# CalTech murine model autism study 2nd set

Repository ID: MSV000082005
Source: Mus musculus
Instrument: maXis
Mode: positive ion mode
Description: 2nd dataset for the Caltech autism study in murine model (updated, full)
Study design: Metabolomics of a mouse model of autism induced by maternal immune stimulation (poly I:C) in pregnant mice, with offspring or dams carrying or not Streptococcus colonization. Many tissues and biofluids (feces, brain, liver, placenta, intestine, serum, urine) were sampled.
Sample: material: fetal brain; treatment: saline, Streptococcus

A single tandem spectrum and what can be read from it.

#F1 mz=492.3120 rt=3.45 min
104.1073|21 C5H14NO+; 135.1113|6; 184.0761|46 C12H10NO+; 210.9881|5; 254.9051|5; 282.0859|5
293.9907|5; 308.9088|6; 325.1710|5; 387.1920|5; 409.2836|5; 427.3136|5
431.2137|22; 437.1915|11; 460.7264|10; 474.3081|7; 490.2933|28; 492.3088|100 precursor
Call: Fragments are those of a lysophosphatidylcholine. Mass fits LPC 16:2, C24H46NO7P, as [M+H]+.
